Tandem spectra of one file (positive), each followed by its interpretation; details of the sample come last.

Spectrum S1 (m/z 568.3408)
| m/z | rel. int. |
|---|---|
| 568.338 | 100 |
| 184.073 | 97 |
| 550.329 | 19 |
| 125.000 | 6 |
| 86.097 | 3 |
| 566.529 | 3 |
C30H50NO7P, seen as [M+H]+: LPC 22:6. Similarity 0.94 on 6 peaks. RT = 74 s.
Assigned peaks: 86.097 C5H12N+ | 125.000 C2H6O4P+ | 184.073 C5H15NO4P+ | 550.329 C30H49NO6P+ loss of H2O | 568.338 precursor

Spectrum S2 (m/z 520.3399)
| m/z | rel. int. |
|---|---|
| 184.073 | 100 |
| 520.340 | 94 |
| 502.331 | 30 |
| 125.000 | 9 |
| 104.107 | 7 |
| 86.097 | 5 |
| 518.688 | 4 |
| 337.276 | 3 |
LPC 18:2, C26H50NO7P, [M+H]+; lysophosphatidylcholine by its class-specific fragments. The chain is known only by its carbons and double bonds. RT = 77 s.
Assigned peaks: 86.097 C5H12N+ | 104.107 C5H14NO+ | 125.000 C2H6O4P+ | 184.073 C5H15NO4P+ | 502.331 C26H49NO6P+ loss of H2O | 520.340 precursor

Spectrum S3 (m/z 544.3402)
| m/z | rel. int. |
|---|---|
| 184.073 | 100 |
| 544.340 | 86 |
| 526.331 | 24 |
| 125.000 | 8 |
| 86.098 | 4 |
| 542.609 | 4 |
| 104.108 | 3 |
Lipid: LPC 20:4 (C28H50NO7P, [M+H]+). RT = 78 s.
Assigned peaks: 125.000 C2H6O4P+ | 184.073 C5H15NO4P+ | 526.331 C28H49NO6P+ loss of H2O | 544.340 precursor

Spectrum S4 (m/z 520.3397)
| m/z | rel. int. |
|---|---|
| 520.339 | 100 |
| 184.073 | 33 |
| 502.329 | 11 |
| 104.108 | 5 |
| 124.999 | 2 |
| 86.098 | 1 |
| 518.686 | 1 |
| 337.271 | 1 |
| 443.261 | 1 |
Lipid: LPC 18:2 (C26H50NO7P, [M+H]+). RT = 87 s.
Assigned peaks: 104.108 C5H14NO+ | 124.999 C2H6O4P+ | 184.073 C5H15NO4P+ | 502.329 C26H49NO6P+ loss of H2O | 520.339 precursor

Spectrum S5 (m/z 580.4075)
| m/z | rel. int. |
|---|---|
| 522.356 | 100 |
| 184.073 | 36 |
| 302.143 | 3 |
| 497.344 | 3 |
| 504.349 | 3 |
No annotation. RT = 95 s

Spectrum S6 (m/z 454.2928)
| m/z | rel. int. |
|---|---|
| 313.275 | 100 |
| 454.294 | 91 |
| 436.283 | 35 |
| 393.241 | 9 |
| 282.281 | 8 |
Fragments are those of a lysophosphatidylethanolamine. Mass fits LPE 16:0, C21H44NO7P, as [M+H]+. The spectrum gives chain length, not branching or attachment site. RT = 97 s.
Assigned peaks: 282.281 C18H36NO+ | 313.275 C19H37O3+ | 393.241 C19H38O6P+ loss of C2H7NO | 436.283 C21H43NO6P+ loss of H2O | 454.294 precursor

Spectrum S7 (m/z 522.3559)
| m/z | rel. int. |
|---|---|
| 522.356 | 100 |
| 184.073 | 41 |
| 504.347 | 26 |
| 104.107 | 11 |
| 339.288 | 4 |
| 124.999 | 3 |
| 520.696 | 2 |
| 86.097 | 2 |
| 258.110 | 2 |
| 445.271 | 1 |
Fragments are those of a lysophosphatidylcholine. Mass fits LPC 18:1, C26H52NO7P, as [M+H]+. RT = 112 s.
Assigned peaks: 86.097 C5H12N+ | 104.107 C5H14NO+ | 124.999 C2H6O4P+ | 184.073 C5H15NO4P+ | 339.288 C21H39O3+ | 504.347 C26H51NO6P+ loss of H2O | 522.356 precursor

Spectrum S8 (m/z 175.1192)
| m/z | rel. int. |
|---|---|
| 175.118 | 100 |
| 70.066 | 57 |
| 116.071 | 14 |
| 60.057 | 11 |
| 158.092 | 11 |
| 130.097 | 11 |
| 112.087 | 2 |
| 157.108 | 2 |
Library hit: Arginine; C6H14N4O2; [M+H]+; N=C(N)NCCCC(N)C(=O)O. RT = 114 s.
Assigned peaks: 112.087 C5H10N3+ loss of CH5NO2 | 116.071 C5H10NO2+ from *CCCC(N)C(=O)O | 130.097 C5H12N3O+ loss of CH3NO | 157.108 C6H13N4O+ loss of H2O | 158.092 C6H12N3O2+ loss of NH3 | 175.118 precursor

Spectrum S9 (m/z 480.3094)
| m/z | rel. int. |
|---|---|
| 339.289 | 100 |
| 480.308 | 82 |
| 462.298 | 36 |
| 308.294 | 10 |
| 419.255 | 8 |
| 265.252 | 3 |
[M+H]+ of LPE 18:1, C23H46NO7P (rule-based lipid annotation). RT = 115 s.
Assigned peaks: 308.294 C20H38NO+ | 339.289 C21H39O3+ | 419.255 C21H40O6P+ loss of C2H7NO | 462.298 C23H45NO6P+ loss of H2O | 480.308 precursor

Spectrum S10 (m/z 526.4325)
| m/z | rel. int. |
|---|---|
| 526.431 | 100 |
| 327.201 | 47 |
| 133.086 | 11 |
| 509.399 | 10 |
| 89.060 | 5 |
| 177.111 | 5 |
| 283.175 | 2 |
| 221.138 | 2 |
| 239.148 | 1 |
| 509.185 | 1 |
C27H60NO8+; most likely C27H56O8 as [M+NH4]+. No structure assigned. RT = 115 s.
Assigned peaks: 283.175 C12H27O7+ | 327.201 C14H31O8+ | 526.431 precursor

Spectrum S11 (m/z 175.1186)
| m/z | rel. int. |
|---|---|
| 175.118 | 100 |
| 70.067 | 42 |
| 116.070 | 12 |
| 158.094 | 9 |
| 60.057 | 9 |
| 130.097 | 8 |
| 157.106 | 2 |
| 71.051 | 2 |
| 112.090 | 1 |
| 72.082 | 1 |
Level 2: Arginine | C6H14N4O2 | [M+H]+ | N=C(N)NCCCC(N)C(=O)O. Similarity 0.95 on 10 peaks. RT = 140 s.
Assigned peaks: 72.082 C4H10N+ | 116.070 C5H10NO2+ from *CCCC(N)C(=O)O | 130.097 C5H12N3O+ loss of CH3NO | 175.118 precursor

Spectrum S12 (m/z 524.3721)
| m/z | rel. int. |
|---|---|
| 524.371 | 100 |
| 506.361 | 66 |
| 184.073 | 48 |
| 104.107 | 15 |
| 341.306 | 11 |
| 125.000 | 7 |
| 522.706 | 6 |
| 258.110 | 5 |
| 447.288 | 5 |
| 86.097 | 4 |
Level 3: LPC 18:0 | C26H54NO7P | [M+H]+. Branching and the place of the chain on the backbone are not determined. RT = 140 s.
Assigned peaks: 86.097 C5H12N+ | 104.107 C5H14NO+ | 125.000 C2H6O4P+ | 184.073 C5H15NO4P+ | 258.110 C8H21NO6P+ | 341.306 C21H41O3+ | 447.288 C23H44O6P+ loss of C3H11NO | 506.361 C26H53NO6P+ loss of H2O | 524.371 precursor

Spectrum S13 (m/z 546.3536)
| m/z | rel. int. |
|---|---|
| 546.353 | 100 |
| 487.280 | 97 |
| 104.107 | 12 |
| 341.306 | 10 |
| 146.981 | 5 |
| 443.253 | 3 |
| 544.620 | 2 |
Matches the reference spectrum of LPC 18:0: C26H54NO7P, ion [M+Na]+. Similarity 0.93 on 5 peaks. RT = 141 s.
Assigned peaks: 104.107 C5H14NO+ | 146.981 C2H5NaO4P+ | 341.306 C21H41O3+ | 443.253 C21H41NaO6P+ | 487.280 C23H45NaO7P+ loss of C3H9N | 546.353 precursor

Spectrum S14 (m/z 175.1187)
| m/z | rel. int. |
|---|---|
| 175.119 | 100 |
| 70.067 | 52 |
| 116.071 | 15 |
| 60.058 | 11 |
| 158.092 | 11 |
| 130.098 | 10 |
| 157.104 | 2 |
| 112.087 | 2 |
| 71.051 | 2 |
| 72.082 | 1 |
C6H14N4O2, seen as [M+H]+. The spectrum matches Arginine, N=C(N)NCCCC(N)C(=O)O (MSI level 2). RT = 175 s.
Assigned peaks: 72.082 C4H10N+ | 112.087 C5H10N3+ loss of CH5NO2 | 116.071 C5H10NO2+ from *CCCC(N)C(=O)O | 130.098 C5H12N3O+ loss of CH3NO | 158.092 C6H12N3O2+ loss of NH3 | 175.119 precursor

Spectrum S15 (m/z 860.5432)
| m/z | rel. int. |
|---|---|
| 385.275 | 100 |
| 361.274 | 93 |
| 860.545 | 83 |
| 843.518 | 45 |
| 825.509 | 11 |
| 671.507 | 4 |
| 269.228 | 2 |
Best ion formula, uncertain: C48H79NO10P+. RT = 270 s.
Assigned peaks: 361.274 C23H37O3+ | 385.275 C25H37O3+ | 825.509 C48H74O9P+ loss of H2O + NH3 | 843.518 C48H76O10P+ loss of NH3 | 860.545 precursor

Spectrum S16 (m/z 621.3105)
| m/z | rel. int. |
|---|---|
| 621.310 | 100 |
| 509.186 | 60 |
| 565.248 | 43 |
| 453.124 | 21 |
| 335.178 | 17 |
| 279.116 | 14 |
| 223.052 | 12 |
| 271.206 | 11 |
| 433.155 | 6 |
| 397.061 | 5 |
C33H51O7P2+; most likely C33H50O7P2 as [M+H]+. No structure assigned. Class: Benzene and substituted derivatives. RT = 279 s.
Candidates for C33H50O7P2 [M+H]+, with the chance of each: CC(C)(C)c1ccc(OP2OCC3(CO2)COP(=O)(Oc2ccc(C(C)(C)C)cc2C(C)(C)C)OC3)c(C(C)(C)C)c1 (0.30) | CC(C)(C)c1ccc(OP2(=O)OCC3(CO2)COP(=O)(c2ccc(C(C)(C)C)cc2C(C)(C)C)OC3)c(C(C)(C)C)c1 (in silico) (0.04) | something else (0.66)
Assigned peaks: 271.206 C19H27O+ | 397.061 C17H19O7P2+ | 433.155 C19H31O7P2+ | 453.124 C21H27O7P2+ | 509.186 C25H35O7P2+ | 565.248 C29H43O7P2+ loss of C4H8 | 621.310 precursor

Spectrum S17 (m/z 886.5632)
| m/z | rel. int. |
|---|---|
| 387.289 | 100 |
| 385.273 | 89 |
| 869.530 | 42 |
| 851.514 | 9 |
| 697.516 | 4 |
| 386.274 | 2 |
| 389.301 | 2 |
C50H81NO10P+; most likely C50H77O10P as [M+NH4]+. No structure assigned. RT = 283 s.
Assigned peaks: 387.289 C25H39O3+ | 869.530 C50H78O10P+ loss of NH3

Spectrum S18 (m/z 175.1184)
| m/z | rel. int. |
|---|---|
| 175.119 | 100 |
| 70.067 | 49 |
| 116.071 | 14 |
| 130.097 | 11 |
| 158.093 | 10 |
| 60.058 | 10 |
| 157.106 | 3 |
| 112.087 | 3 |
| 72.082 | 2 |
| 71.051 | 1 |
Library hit: Arginine; C6H14N4O2; [M+H]+; C(CNC(=N)N)CC(N)C(=O)O. RT = 301 s.
Assigned peaks: 72.082 C4H10N+ | 112.087 C5H10N3+ loss of CH5NO2 | 116.071 C5H10NO2+ from *CCCC(N)C(=O)O | 130.097 C5H12N3O+ loss of CH3NO | 158.093 C6H12N3O2+ loss of NH3 | 175.119 precursor

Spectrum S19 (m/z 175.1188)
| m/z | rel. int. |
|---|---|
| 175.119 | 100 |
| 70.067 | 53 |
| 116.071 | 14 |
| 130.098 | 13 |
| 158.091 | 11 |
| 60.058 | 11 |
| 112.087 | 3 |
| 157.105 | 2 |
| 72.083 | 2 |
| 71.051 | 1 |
C6H14N4O2, seen as [M+H]+. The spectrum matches Arginine, N=C(N)NCCCC(N)C(=O)O (MSI level 2). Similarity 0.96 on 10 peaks. RT = 314 s.
Assigned peaks: 112.087 C5H10N3+ loss of CH5NO2 | 116.071 C5H10NO2+ from *CCCC(N)C(=O)O | 130.098 C5H12N3O+ loss of CH3NO | 158.091 C6H12N3O2+ loss of NH3 | 175.119 precursor

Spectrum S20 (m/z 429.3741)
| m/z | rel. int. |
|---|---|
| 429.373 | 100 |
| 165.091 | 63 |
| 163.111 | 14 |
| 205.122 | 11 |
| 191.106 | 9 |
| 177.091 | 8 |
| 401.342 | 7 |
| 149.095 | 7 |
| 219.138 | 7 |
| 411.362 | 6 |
Ion formula C29H49O2+; adduct and structure open. RT = 329 s.
Assigned peaks: 149.095 C10H13O+ | 163.111 C11H15O+ | 165.091 C10H13O2+ | 177.091 C11H13O2+ | 191.106 C12H15O2+ | 205.122 C13H17O2+ | 219.138 C14H19O2+ | 401.342 C27H45O2+ loss of C2H4 | 411.362 C29H47O+ loss of H2O | 429.373 precursor

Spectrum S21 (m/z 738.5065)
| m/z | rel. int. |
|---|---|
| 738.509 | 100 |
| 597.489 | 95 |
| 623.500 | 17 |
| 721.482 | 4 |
PE 36:5, C41H72NO8P, [M+H]+; phosphatidylethanolamine by its class-specific fragments. RT = 339 s.
Assigned peaks: 597.489 C39H65O4+ | 623.500 C37H70NO4P+• | 721.482 C41H70O8P+ loss of NH3 | 738.509 precursor

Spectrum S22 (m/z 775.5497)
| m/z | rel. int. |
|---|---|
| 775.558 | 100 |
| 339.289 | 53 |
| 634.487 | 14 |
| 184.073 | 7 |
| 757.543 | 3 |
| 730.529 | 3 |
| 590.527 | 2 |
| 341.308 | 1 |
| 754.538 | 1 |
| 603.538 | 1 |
Unassigned. RT = 340 s

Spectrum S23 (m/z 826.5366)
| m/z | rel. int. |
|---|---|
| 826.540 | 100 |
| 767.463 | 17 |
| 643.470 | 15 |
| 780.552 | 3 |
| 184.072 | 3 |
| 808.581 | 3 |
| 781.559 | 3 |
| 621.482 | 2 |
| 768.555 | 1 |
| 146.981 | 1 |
C46H78NNaO8P+; most likely C46H78NO8P as [M+Na]+. No structure assigned. RT = 341 s.
Assigned peaks: 767.463 C43H69NaO8P+ loss of C3H9N | 826.540 precursor

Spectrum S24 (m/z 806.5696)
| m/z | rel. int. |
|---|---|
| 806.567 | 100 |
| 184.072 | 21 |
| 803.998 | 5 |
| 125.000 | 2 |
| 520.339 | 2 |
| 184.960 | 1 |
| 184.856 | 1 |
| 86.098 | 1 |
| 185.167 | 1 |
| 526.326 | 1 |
Fragments are those of a phosphatidylcholine. Mass fits PC 38:6, C46H80NO8P, as [M+H]+. RT = 355 s.
Assigned peaks: 86.098 C5H12N+ | 125.000 C2H6O4P+ | 184.072 C5H15NO4P+ | 520.339 C26H51NO7P+ | 806.567 precursor

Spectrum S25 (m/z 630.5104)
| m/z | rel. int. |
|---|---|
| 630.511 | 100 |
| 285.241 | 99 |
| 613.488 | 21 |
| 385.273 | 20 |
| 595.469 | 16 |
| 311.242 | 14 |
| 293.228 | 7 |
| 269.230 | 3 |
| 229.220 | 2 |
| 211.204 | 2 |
Head-group and chain ions give diacylglycerol: DG 14:0_22:6, C39H64O5, [M+NH4]+. RT = 412 s.
Assigned peaks: 285.241 C17H33O3+ | 293.228 C22H29+ | 385.273 C25H37O3+ | 595.469 C39H63O4+ loss of H2O + NH3 | 630.511 precursor

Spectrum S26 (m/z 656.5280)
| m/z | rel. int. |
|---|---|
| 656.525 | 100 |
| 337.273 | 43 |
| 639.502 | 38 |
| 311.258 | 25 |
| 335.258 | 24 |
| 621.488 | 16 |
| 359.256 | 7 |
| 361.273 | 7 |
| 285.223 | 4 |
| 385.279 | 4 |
diacylglycerol; DG 38:7; C41H66O5; [M+NH4]+. RT = 412 s.
Assigned peaks: 285.223 C20H29O+ | 311.258 C19H35O3+ | 335.258 C21H35O3+ | 337.273 C21H37O3+ | 359.256 C23H35O3+ | 361.273 C23H37O3+ | 621.488 C41H65O4+ loss of H2O + NH3 | 639.502 C41H67O5+ loss of NH3 | 656.525 precursor

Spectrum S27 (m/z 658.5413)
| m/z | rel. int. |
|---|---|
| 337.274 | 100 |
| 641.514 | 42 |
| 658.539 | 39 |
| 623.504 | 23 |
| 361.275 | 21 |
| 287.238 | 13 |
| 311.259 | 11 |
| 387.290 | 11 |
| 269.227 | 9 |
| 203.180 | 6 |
diacylglycerol; DG 38:6; C41H68O5; [M+NH4]+. RT = 430 s.
Assigned peaks: 203.180 C15H23+ | 269.227 C20H29+ | 287.238 C20H31O+ | 311.259 C19H35O3+ | 337.274 C21H37O3+ | 361.275 C23H37O3+ | 387.290 C25H39O3+ | 623.504 C41H67O4+ loss of H2O + NH3 | 641.514 C41H69O5+ loss of NH3 | 658.539 precursor

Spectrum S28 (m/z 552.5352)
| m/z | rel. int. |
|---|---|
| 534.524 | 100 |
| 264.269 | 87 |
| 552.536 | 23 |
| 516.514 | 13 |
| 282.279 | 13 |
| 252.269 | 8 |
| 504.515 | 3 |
Fragments are those of a ceramide. Mass fits Cer 18:1;O2/17:0, C35H69NO3, as [M+H]+. RT = 434 s.
Assigned peaks: 252.269 C17H34N+ | 264.269 C18H34N+ | 282.279 C18H36NO+ | 516.514 C35H66NO+ loss of 2 H2O | 534.524 C35H68NO2+ loss of H2O | 552.536 precursor

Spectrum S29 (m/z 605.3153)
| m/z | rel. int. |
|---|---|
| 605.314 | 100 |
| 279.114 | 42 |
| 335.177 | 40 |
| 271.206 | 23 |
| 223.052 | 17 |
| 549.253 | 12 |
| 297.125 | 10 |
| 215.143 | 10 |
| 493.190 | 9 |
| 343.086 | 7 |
Level 3: C33H50O6P2 | [M+H]+ | Bis (2,4-di-tert-butylphenyl) pentaerythritol diphosphite or isomer | CC(C)(C)c1ccc(OP2OCC3(CO2)COP(Oc2ccc(C(C)(C)C)cc2C(C)(C)C)OC3)c(C(C)(C)C)c1. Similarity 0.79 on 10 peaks. RT = 435 s.
Assigned peaks: 215.143 C15H19O+ | 223.052 C11H12O3P+ | 271.206 C19H27O+ | 279.114 C15H20O3P+ | 335.177 C19H28O3P+ | 605.314 precursor

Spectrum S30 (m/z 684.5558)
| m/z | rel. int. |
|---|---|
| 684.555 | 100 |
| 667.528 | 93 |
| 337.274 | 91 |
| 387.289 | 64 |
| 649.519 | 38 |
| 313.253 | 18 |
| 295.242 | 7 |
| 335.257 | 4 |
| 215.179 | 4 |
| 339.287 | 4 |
Level 3: DG 18:2_22:5 | C43H70O5 | [M+NH4]+. RT = 435 s.
Assigned peaks: 215.179 C16H23+ | 295.242 C22H31+ | 313.253 C22H33O+ | 335.257 C21H35O3+ | 337.274 C21H37O3+ | 339.287 C21H39O3+ | 387.289 C25H39O3+ | 649.519 C43H69O4+ loss of H2O + NH3 | 667.528 C43H71O5+ loss of NH3 | 684.555 precursor

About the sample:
Organism: Mus musculus
Study design: Untargeted lipidomics compares hepatic lipid profiles of wild type and knockout mice fed a high fat diet for 10 weeks. Each sample pooled liver tissue from three mice of the same group.
Medium: high fat diet for 10 weeks
Method: QTOF positive mode
Genotype: wild type
Material: liver
Study: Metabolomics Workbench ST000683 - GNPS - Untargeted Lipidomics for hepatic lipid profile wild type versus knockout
